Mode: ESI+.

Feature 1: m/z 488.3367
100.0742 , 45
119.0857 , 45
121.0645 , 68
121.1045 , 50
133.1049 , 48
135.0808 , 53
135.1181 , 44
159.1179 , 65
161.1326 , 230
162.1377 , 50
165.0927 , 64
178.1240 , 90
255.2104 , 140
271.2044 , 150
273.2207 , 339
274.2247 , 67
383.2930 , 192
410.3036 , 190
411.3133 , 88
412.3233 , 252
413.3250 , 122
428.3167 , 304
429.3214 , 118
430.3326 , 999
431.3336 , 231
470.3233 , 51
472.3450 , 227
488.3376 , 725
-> Best ion formula, uncertain: C29H46NO5+. Retention 4.4 min.
Peaks: 119.0857: C9H11+; 121.0645: C8H9O+; 135.0808: C9H11O+; 161.1326: C12H17+; 255.2104: C19H27+; 271.2044: C19H27O+; 273.2207: C19H29O+; 383.2930: C26H39O2+; 410.3036: C27H40NO2+ (loss of C2H6O3); 428.3167: C27H42NO3+ (loss of C2H4O2); 430.3326: C27H44NO3+ (loss of C2H2O2); 488.3376: C29H46NO5+ precursor

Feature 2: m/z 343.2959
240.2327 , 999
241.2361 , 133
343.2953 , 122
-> The ion is C19H39N2O3+. Retention 4.7 min.
Peaks: 240.2327: C15H30NO+; 343.2953: C19H39N2O3+ precursor

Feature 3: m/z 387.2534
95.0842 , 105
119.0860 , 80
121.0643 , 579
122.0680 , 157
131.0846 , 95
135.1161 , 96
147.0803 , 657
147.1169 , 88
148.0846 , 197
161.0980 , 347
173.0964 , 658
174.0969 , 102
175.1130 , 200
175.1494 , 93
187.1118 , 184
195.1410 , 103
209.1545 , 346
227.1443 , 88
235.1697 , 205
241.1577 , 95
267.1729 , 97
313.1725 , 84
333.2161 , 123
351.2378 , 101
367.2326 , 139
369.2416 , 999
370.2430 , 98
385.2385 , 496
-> C24H35O4+; most likely C24H34O4 as [M+H]+. No structure assigned. Retention 4.7 min.
Peaks: 119.0860: C9H11+; 121.0643: C8H9O+; 131.0846: C10H11+; 135.1161: C10H15+; 147.0803: C10H11O+; 147.1169: C11H15+; 173.0964: C12H13O+; 187.1118: C13H15O+; 235.1697: C15H23O2+; 241.1577: C17H21O+; 267.1729: C19H23O+; 369.2416: C24H33O3+ (loss of H2O)

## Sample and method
Organism: Homo sapiens
Instrument: maXis impact HD
Preparation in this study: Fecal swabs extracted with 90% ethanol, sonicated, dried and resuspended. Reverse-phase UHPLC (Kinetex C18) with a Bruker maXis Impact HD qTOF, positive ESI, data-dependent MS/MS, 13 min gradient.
Material: stool (fecal swab)
Extract: 90% ethanol-water
Method: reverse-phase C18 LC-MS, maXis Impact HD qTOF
Study: American Gut Phase 1 - Metabolomics
